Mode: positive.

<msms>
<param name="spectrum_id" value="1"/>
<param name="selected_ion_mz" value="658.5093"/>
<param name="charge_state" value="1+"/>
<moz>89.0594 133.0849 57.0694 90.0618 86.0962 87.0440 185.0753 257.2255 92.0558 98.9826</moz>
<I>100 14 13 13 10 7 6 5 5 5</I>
<ann>"C4H9O2+" "C6H13O3+" "C4H9+" "" "" "C4H7O2+" "" "C19H29+" "" ""</ann>
</msms>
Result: Ion C33H72NO11+, likely [M+NH4]+ of C33H68O11; structure open. Class: Organooxygen compounds. Eluted at 304 s.
Candidates for C33H68O11 [M+NH4]+, with the chance of each: C13-Alcohol-10-ethoxylate, CCCCCCCCCCCCCOCCOCCOCCOCCOCCOCCOCCOCCOCCOCCO, p=0.52 | CC(C)CCCCCCCCCCOCCOCCOCCOCCOCCOCCOCCOCCOCCOCCO, p=0.05 | other, p=0.43

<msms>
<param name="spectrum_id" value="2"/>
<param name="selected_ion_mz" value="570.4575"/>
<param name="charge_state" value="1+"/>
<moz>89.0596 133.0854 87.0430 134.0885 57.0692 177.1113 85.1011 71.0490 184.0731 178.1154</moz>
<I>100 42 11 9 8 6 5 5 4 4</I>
<ann>"C4H9O2+" "C6H13O3+" "C4H7O2+" "" "C4H9+" "C8H17O4+" "C6H13+" "C4H7O+" "" ""</ann>
</msms>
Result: Ion C29H64NO9+, likely [M+NH4]+ of C29H60O9; structure open. Class: Organooxygen compounds. Eluted at 315 s.
Candidates for C29H60O9 [M+NH4]+, with the chance of each: CCCCCCCCCCCC(C)OCCOCCOCCOCCOCCOCCOCCOCCO, p=0.26 | CCCCCCCCCCCCCOCCOCCOCCOCCOCCOCCOCCOCCO, p=0.14 | CCCCCCCCCCC(CC)OCCOCCOCCOCCOCCOCCOCCOCCO (in silico), p=0.04 | CCCCCCC(CCCCCC)OCCOCCOCCOCCOCCOCCOCCOCCO (in silico), p=0.03 | other, p=0.53

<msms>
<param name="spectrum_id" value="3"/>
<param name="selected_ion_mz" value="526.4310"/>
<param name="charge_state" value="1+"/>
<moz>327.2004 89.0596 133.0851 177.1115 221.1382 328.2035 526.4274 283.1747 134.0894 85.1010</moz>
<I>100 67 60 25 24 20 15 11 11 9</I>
<ann>"C14H31O8+" "" "" "" "" "" "C27H60NO8+ precursor" "C12H27O7+" "" "C6H13+"</ann>
</msms>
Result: Ion C27H60NO8+, likely [M+NH4]+ of C27H56O8; structure open. Class: Organooxygen compounds. Eluted at 319 s.
Candidates for C27H56O8 [M+NH4]+, with the chance of each: CCCCCCCCCCCCCOCCOCCOCCOCCOCCOCCOCCO, p=0.19 | CCCCCCCCCCCC(C)OCCOCCOCCOCCOCCOCCOCCO (in silico), p=0.10 | other, p=0.71

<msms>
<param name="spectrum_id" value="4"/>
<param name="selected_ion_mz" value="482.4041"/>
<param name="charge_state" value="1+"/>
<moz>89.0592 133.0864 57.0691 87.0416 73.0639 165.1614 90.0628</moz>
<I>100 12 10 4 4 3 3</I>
<ann>"" "" "C4H9+" "" "" "" ""</ann>
</msms>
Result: Ion C25H56NO7+, likely [M+NH4]+ of C25H52O7; structure open. Class: Organooxygen compounds. Eluted at 321 s.
Candidates for C25H52O7 [M+NH4]+, with the chance of each: CCCCCCCCCCCCCOCCOCCOCCOCCOCCOCCO, p=0.51 | CC(C)CCCCCCCCCCOCCOCCOCCOCCOCCOCCO, p=0.04 | other, p=0.45

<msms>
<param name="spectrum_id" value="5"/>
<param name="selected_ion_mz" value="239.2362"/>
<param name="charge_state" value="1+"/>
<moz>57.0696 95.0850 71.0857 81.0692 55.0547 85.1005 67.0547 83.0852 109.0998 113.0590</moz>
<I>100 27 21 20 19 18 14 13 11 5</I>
<ann>"C4H9+" "C7H11+" "C5H11+" "C6H9+" "C4H7+" "C6H13+" "C5H7+" "C6H11+" "" ""</ann>
</msms>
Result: Composition C16H31O+; not identified further. Class: Fatty Acyls. Eluted at 373 s.

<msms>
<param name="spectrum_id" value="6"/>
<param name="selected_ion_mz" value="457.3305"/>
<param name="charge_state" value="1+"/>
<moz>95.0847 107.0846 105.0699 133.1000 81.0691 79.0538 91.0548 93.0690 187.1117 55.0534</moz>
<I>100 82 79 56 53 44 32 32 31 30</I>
<ann>"C7H11+" "C8H11+" "C8H9+" "" "C6H9+" "C6H7+" "C7H7+" "C7H9+" "C13H15O+" "C4H7+"</ann>
</msms>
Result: Tentative composition C29H45O4+. Eluted at 377 s.

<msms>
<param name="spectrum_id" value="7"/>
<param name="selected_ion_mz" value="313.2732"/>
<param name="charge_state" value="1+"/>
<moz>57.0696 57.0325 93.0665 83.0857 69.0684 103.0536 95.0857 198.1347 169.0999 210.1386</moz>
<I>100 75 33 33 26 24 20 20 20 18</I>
<ann>"C4H9+" "C3H5O+" "" "C6H11+" "" "C8H7+" "C7H11+" "" "" ""</ann>
</msms>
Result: Composition C19H37O3+; not identified further. Eluted at 378 s.

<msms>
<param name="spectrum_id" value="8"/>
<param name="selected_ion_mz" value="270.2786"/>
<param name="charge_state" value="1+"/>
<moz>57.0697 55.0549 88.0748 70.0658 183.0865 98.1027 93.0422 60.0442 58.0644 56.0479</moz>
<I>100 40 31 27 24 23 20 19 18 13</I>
<ann>"C4H9+" "C4H7+" "C4H10NO+" "C4H8N+" "" "" "" "C2H6NO+" "C3H8N+" ""</ann>
</msms>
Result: Ion C17H36NO+, likely [M+H]+ of C17H35NO; structure open. Eluted at 385 s.
Candidates for C17H35NO [M+H]+, with the chance of each: 4-tridecylmorpholine, CCCCCCCCCCCCCN1CCOCC1, p=0.46 | Capsi-amide, CC(=O)NCCCCCCCCCCCCC(C)C, p=0.07 | other, p=0.47

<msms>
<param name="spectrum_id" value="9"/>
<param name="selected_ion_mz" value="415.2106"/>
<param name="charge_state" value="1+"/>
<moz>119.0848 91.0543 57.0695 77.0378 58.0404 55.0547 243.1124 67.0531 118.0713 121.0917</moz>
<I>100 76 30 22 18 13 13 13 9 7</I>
<ann>"C9H11+" "C7H7+" "C4H9+" "C6H5+" "" "C4H7+" "" "" "" ""</ann>
</msms>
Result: Composition C24H31O6+; not identified further. Eluted at 400 s.
Candidates for C24H32O7 [M+H-H2O]+, with the chance of each: Schizandrin, COc1cc2c(c(OC)c1OC)-c1c(cc(OC)c(OC)c1OC)CC(C)(O)C(C)C2, p=0.30 | other, p=0.70

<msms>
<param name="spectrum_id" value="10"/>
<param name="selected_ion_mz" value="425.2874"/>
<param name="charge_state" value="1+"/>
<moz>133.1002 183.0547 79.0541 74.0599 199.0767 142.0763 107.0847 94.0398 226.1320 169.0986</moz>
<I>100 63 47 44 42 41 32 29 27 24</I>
<ann>"C10H13+" "" "C6H7+" "" "" "" "C8H11+" "" "" ""</ann>
</msms>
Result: Composition C22H42NaO6+; not identified further. Another ion of the same compound would help confirm this. Eluted at 408 s.

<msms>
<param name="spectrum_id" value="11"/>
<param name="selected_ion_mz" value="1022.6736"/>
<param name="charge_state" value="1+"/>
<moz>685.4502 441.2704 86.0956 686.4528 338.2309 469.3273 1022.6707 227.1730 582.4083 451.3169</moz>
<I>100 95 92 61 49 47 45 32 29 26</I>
<ann>"" "" "C5H12N+" "C30H64N5O12+" "" "" "C52H92N7O13+ precursor" "" "" ""</ann>
</msms>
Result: [M+H]+ of C52H91N7O13: Surfactin B, CC(C)CCCCCCCCC1CC(=O)NC(CCC(=O)O)C(=O)NC(CC(C)C)C(=O)NC(CC(C)C)C(=O)NC(C(C)C)C(=O)NC(CC(=O)O)C(=O)NC(CC(C)C)C(=O)NC(CC(C)C)C(=O)O1, or an isomer much like it. Class: Peptidomimetics. Eluted at 431 s.
Candidates for C52H91N7O13 [M+H]+, with the chance of each: Surfactin B, CC(C)CCCCCCCCC1CC(=O)NC(CCC(=O)O)C(=O)NC(CC(C)C)C(=O)NC(CC(C)C)C(=O)NC(C(C)C)C(=O)NC(CC(=O)O)C(=O)NC(CC(C)C)C(=O)NC(CC(C)C)C(=O)O1, p=0.19 | CCC(C)C1NC(=O)C(CC(C)C)NC(=O)C(CC(=O)O)NC(=O)C(C(C)C)NC(=O)C(CC(C)C)NC(=O)C(CC(C)C)NC(=O)C(CCC(=O)O)NC(=O)CC(CCCCCCCCC(C)C)OC1=O, p=0.14 | Surfactin, CCCCCCCCCCCC1CC(=O)NC(CCC(=O)O)C(=O)NC(CC(C)C)C(=O)NC(CC(C)C)C(=O)NC(C(C)C)C(=O)NC(CC(=O)O)C(=O)NC(CC(C)C)C(=O)NC(CC(C)C)C(=O)O1, p=0.06 | COC(=O)CC1NC(=O)C(C(C)C)NC(=O)C(CC(C)C)NC(=O)C(CC(C)C)NC(=O)C(CCC(=O)O)NC(=O)CC(CCCCCCCCC(C)C)OC(=O)C(C(C)C)NC(=O)C(CC(C)C)NC1=O, p=0.04 | CCC(C)CCCCCCCC1CC(=O)NC(CCC(=O)O)C(=O)NC(CC(C)C)C(=O)NC(CC(C)C)C(=O)NC(C(C)C)C(=O)NC(CC(=O)O)C(=O)NC(CC(C)C)C(=O)NC(CC(C)C)C(=O)O1, p=0.03 | other, p=0.54

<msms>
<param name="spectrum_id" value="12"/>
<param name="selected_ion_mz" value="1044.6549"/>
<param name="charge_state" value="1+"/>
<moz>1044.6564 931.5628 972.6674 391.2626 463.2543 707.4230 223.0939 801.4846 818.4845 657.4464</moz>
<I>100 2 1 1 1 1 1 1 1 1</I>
<ann>"C52H91N7NaO13+ precursor" "" "C50H91N7NaO10+ loss of C2O3" "" "" "" "" "" "" ""</ann>
</msms>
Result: [M+Na]+ of C52H91N7O13: Surfactin B, CC(C)CCCCCCCCC1CC(=O)NC(CCC(=O)O)C(=O)NC(CC(C)C)C(=O)NC(CC(C)C)C(=O)NC(C(C)C)C(=O)NC(CC(=O)O)C(=O)NC(CC(C)C)C(=O)NC(CC(C)C)C(=O)O1, or an isomer much like it. Class: Peptidomimetics. Eluted at 432 s.
Candidates for C52H91N7O13 [M+Na]+, with the chance of each: Surfactin B, CC(C)CCCCCCCCC1CC(=O)NC(CCC(=O)O)C(=O)NC(CC(C)C)C(=O)NC(CC(C)C)C(=O)NC(C(C)C)C(=O)NC(CC(=O)O)C(=O)NC(CC(C)C)C(=O)NC(CC(C)C)C(=O)O1, p=0.20 | Surfactin, CCCCCCCCCCCC1CC(=O)NC(CCC(=O)O)C(=O)NC(CC(C)C)C(=O)NC(CC(C)C)C(=O)NC(C(C)C)C(=O)NC(CC(=O)O)C(=O)NC(CC(C)C)C(=O)NC(CC(C)C)C(=O)O1, p=0.13 | CC(C)CCCCCCCCCC1CC(=O)NC(CCC(=O)O)C(=O)NC(CC(C)C)C(=O)NC(CC(C)C)C(=O)NC(C(C)C)C(=O)NC(CC(=O)O)C(=O)NC(CC(C)C)C(=O)NC(C(C)C)C(=O)O1, p=0.11 | CCC(C)C1NC(=O)C(CC(C)C)NC(=O)C(CC(=O)O)NC(=O)C(C(C)C)NC(=O)C(CC(C)C)NC(=O)C(CC(C)C)NC(=O)C(CCC(=O)O)NC(=O)CC(CCCCCCCCC(C)C)OC1=O, p=0.09 | CCC(C)CCCCCCCC1CC(=O)NC(CCC(=O)O)C(=O)NC(CC(C)C)C(=O)NC(CC(C)C)C(=O)NC(C(C)C)C(=O)NC(CC(=O)O)C(=O)NC(CC(C)C)C(=O)NC(CC(C)C)C(=O)O1, p=0.06 | other, p=0.41

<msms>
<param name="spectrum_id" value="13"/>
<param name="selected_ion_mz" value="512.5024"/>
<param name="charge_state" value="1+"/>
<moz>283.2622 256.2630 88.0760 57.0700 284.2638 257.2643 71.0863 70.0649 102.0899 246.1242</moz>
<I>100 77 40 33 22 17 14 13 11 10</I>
<ann>"C18H35O2+" "C16H34NO+" "" "C4H9+" "" "" "C5H11+" "" "" ""</ann>
</msms>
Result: Composition C32H66NO3+; not identified further. Class: Fatty Acyls. Eluted at 436 s.

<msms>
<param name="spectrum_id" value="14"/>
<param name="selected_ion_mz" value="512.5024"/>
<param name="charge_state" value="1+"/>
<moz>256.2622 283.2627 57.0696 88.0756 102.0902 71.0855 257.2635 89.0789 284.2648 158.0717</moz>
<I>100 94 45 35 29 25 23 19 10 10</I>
<ann>"C16H34NO+" "C18H35O2+" "C4H9+" "" "" "C5H11+" "" "" "" ""</ann>
</msms>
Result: Composition C32H66NO3+; not identified further. Class: Fatty Acyls. Eluted at 439 s.

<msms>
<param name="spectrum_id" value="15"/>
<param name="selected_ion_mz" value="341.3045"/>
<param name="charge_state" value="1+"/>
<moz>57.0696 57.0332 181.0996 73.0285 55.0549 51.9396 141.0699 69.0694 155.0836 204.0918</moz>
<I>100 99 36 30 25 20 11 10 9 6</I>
<ann>"C4H9+" "C3H5O+" "" "C3H5O2+" "C4H7+" "" "" "C5H9+" "" ""</ann>
</msms>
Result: Composition C21H41O3+; not identified further. Eluted at 448 s.

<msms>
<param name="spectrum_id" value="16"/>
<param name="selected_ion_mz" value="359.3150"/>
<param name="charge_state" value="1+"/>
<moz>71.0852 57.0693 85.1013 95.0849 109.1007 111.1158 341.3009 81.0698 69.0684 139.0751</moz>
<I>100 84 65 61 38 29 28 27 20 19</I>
<ann>"C5H11+" "C4H9+" "C6H13+" "C7H11+" "C8H13+" "C8H15+" "" "C6H9+" "" ""</ann>
</msms>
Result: C21H42O4, [M+H]+: MG 18:0 or an isomer (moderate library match). Branching and the place of the chain on the backbone are not determined. Compound class: monoacylglycerol. Eluted at 449 s.

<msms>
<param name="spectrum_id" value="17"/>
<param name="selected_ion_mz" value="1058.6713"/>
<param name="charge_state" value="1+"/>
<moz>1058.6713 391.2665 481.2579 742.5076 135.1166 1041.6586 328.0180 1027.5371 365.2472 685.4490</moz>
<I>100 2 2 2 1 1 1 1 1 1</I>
<ann>"C53H93N7NaO13+ precursor" "" "" "" "C10H15+" "" "" "" "C25H33O2+" ""</ann>
</msms>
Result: Ion C53H93N7NaO13+, likely [M+Na]+ of C53H93N7O13; structure open. Class: Peptidomimetics. Eluted at 455 s.

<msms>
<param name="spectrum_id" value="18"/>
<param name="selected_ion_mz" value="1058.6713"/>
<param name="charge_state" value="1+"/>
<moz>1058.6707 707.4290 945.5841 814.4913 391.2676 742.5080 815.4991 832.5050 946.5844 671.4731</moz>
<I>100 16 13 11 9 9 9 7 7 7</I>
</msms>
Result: Ion C53H93N7NaO13+, likely [M+Na]+ of C53H93N7O13; structure open. Class: Peptidomimetics. Eluted at 455 s.

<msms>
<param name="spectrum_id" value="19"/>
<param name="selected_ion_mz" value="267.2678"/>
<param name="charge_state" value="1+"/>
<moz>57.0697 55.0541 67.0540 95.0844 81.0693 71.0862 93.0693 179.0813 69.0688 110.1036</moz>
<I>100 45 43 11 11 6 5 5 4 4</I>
<ann>"C4H9+" "C4H7+" "C5H7+" "" "C6H9+" "C5H11+" "C7H9+" "" "C5H9+" ""</ann>
</msms>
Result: Composition C18H35O+; not identified further. Eluted at 461 s.

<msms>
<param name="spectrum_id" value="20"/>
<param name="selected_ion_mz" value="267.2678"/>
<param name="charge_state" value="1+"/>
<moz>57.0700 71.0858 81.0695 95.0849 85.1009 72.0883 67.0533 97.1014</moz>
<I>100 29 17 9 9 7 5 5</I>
<ann>"C4H9+" "C5H11+" "C6H9+" "C7H11+" "C6H13+" "" "C5H7+" "C7H13+"</ann>
</msms>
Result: Composition C18H35O+; not identified further. Class: Fatty Acyls. Eluted at 462 s.

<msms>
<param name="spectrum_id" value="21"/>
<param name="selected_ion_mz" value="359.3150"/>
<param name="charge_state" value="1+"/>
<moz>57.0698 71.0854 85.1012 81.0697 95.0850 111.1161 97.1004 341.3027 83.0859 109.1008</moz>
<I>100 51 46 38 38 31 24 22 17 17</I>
<ann>"C4H9+" "C5H11+" "C6H13+" "C6H9+" "C7H11+" "C8H15+" "C7H13+" "" "C6H11+" "C8H13+"</ann>
</msms>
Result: C21H42O4, [M+H]+: MG 18:0 or an isomer (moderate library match). Compound class: monoacylglycerol. Eluted at 463 s.

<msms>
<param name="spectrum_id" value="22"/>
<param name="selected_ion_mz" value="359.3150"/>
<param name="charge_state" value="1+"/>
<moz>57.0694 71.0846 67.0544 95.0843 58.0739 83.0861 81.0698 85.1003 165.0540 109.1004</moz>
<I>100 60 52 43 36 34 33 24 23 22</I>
<ann>"C4H9+" "C5H11+" "C5H7+" "" "" "C6H11+" "C6H9+" "C6H13+" "" "C8H13+"</ann>
</msms>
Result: [M+H]+ of MG 18:0, C21H42O4. Eluted at 464 s.

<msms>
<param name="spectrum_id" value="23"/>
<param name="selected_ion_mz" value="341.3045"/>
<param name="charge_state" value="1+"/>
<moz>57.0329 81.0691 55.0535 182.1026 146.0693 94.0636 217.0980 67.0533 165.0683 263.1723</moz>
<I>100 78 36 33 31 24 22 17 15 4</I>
<ann>"C3H5O+" "C6H9+" "C4H7+" "" "" "" "" "C5H7+" "" ""</ann>
</msms>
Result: Composition C21H41O3+; not identified further. Eluted at 464 s.
Candidates for C21H40O3 [M+H]+, with the chance of each: Glycidyl stearate, CCCCCCCCCCCCCCCCCC(=O)OCC1CO1, p=0.11 | other, p=0.89

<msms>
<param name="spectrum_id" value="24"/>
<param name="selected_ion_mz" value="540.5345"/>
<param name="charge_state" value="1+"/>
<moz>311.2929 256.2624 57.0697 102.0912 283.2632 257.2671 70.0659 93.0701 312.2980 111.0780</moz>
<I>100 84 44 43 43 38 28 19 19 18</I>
<ann>"C20H39O2+" "C16H34NO+" "C4H9+" "" "C18H35O2+" "" "" "C7H9+" "" ""</ann>
</msms>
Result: Composition C34H70NO3+; not identified further. Eluted at 487 s.

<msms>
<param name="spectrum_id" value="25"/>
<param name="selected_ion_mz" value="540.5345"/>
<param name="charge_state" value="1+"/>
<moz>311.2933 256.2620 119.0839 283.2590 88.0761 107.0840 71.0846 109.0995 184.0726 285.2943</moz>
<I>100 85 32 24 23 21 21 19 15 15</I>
<ann>"C20H39O2+" "C16H34NO+" "" "" "" "" "C5H11+" "" "" ""</ann>
</msms>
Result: Composition C34H70NO3+; not identified further. Eluted at 496 s.

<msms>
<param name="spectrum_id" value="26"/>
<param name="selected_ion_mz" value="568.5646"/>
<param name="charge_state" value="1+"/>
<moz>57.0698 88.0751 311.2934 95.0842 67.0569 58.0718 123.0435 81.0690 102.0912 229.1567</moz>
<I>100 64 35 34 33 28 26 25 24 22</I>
<ann>"C4H9+" "" "C20H39O2+" "" "" "" "" "C6H9+" "" ""</ann>
</msms>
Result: Composition C36H74NO3+; not identified further. Eluted at 517 s.

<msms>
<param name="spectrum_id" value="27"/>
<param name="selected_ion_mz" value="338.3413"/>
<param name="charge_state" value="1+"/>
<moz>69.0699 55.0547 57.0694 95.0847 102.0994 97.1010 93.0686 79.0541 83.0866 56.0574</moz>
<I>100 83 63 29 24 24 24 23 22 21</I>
<ann>"C5H9+" "C4H7+" "C4H9+" "C7H11+" "" "C7H13+" "" "C6H7+" "" ""</ann>
</msms>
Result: Composition C22H44NO+; not identified further. Eluted at 523 s.

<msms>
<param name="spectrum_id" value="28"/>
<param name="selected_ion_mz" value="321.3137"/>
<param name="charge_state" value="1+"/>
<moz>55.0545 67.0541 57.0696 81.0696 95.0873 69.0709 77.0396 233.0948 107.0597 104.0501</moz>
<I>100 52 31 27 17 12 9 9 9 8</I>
<ann>"C4H7+" "C5H7+" "C4H9+" "C6H9+" "" "" "" "" "" ""</ann>
</msms>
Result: Composition C22H41O+; not identified further. Eluted at 528 s.

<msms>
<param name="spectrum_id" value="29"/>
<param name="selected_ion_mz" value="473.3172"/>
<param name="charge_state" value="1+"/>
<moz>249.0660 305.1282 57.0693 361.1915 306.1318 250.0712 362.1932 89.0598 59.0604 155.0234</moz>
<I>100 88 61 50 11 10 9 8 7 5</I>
<ann>"C13H14O3P+" "C17H22O3P+" "C4H9+" "C21H30O3P+" "" "" "" "" "" ""</ann>
</msms>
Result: Ion C29H46O3P+, likely [M+H]+ of C29H45O3P; structure open. Class: Benzene and substituted derivatives. Eluted at 534 s.
Candidates for C29H45O3P [M+H]+, with the chance of each: CC(C)(C)c1ccc(OP(C)(=O)Oc2ccc(C(C)(C)C)cc2C(C)(C)C)c(C(C)(C)C)c1, p=0.26 | bis(2,4-ditert-butylphenyl) methyl phosphite, COP(Oc1ccc(C(C)(C)C)cc1C(C)(C)C)Oc1ccc(C(C)(C)C)cc1C(C)(C)C, p=0.17 | Cc1cc(C(C)(C)C)c(OP(O)Oc2ccc(C(C)(C)C)cc2C(C)(C)C)c(C(C)(C)C)c1, p=0.05 | other, p=0.52

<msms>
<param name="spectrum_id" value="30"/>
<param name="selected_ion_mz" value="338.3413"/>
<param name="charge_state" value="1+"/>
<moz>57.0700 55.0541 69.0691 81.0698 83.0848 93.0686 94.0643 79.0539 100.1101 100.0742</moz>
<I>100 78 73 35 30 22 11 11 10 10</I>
<ann>"C4H9+" "C4H7+" "C5H9+" "C6H9+" "C6H11+" "" "C6H8N+" "C6H7+" "" ""</ann>
</msms>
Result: Ion C22H44NO+, likely [M+H]+ of C22H43NO; structure open. Class: Fatty Acyls. Eluted at 535 s.

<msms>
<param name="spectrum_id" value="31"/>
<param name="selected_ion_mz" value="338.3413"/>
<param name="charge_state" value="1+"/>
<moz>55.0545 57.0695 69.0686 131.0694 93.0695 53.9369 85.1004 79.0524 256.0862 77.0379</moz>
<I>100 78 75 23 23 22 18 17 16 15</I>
<ann>"C4H7+" "C4H9+" "" "" "C7H9+" "" "C6H13+" "" "" "C6H5+"</ann>
</msms>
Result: Composition C22H44NO+; not identified further. Eluted at 535 s.

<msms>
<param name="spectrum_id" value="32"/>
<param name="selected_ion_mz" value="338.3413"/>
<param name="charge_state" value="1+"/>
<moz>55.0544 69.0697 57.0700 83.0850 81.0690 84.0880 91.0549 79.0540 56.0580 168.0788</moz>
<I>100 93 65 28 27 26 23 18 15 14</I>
<ann>"C4H7+" "C5H9+" "C4H9+" "C6H11+" "C6H9+" "" "C7H7+" "C6H7+" "" ""</ann>
</msms>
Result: Composition C22H44NO+; not identified further. Eluted at 539 s.

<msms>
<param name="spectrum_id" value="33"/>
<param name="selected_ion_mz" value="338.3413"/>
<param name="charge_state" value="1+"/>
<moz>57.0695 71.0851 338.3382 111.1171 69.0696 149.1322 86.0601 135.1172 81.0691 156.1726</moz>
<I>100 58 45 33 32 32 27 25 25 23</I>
<ann>"C4H9+" "C5H11+" "C22H44NO+ precursor" "C8H15+" "C5H9+" "C11H17+" "C4H8NO+" "C10H15+" "C6H9+" ""</ann>
</msms>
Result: Composition C22H44NO+; not identified further. Eluted at 542 s.

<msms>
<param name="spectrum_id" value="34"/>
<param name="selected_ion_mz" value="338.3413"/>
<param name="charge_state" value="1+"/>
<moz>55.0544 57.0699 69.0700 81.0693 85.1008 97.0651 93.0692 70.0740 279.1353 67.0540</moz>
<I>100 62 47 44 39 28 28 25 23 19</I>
<ann>"C4H7+" "C4H9+" "C5H9+" "C6H9+" "C6H13+" "C6H9O+" "C7H9+" "" "" "C5H7+"</ann>
</msms>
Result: Composition C22H44NO+; not identified further. Eluted at 542 s.

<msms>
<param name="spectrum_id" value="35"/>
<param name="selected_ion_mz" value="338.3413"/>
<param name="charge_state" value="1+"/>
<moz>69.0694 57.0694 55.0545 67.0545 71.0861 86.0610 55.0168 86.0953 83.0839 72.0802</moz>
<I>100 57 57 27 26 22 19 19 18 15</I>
<ann>"C5H9+" "C4H9+" "C4H7+" "C5H7+" "C5H11+" "" "" "" "" "C4H10N+"</ann>
</msms>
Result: Ion C22H44NO+, likely [M+H]+ of C22H43NO; structure open. Class: Fatty Acyls. Eluted at 543 s.

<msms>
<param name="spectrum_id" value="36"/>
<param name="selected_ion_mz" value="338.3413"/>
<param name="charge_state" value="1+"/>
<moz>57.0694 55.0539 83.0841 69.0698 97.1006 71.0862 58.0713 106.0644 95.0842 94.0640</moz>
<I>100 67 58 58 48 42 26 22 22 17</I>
<ann>"C4H9+" "C4H7+" "" "C5H9+" "C7H13+" "C5H11+" "" "" "" ""</ann>
</msms>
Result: Composition C22H44NO+; not identified further. Eluted at 546 s.

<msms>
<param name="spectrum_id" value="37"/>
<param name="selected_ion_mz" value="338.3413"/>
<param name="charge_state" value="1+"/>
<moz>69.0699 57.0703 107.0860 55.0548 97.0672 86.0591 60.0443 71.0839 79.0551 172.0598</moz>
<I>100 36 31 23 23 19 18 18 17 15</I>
<ann>"C5H9+" "C4H9+" "C8H11+" "C4H7+" "" "C4H8NO+" "C2H6NO+" "" "C6H7+" ""</ann>
</msms>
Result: Composition C22H44NO+; not identified further. Eluted at 548 s.
Candidates for C22H43NO [M+H]+, with the chance of each: 4-[(Z)-octadec-9-enyl]morpholine, CCCCCCCCC=CCCCCCCCCN1CCOCC1, p=0.15 | other, p=0.85

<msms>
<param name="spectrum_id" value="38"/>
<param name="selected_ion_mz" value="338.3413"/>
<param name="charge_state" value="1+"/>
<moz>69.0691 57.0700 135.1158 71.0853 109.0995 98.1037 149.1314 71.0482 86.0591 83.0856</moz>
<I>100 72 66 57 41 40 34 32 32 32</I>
<ann>"C5H9+" "C4H9+" "C10H15+" "C5H11+" "" "" "" "C4H7O+" "C4H8NO+" "C6H11+"</ann>
</msms>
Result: Composition C22H44NO+; not identified further. Eluted at 549 s.

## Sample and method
Organism: Tunicata
Acquired on: 6545 Q-TOF LC/MS
Preparation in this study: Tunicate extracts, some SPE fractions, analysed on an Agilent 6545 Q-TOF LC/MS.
Method: Agilent 6545 Q-TOF LC/MS
Material: tunicate
Study: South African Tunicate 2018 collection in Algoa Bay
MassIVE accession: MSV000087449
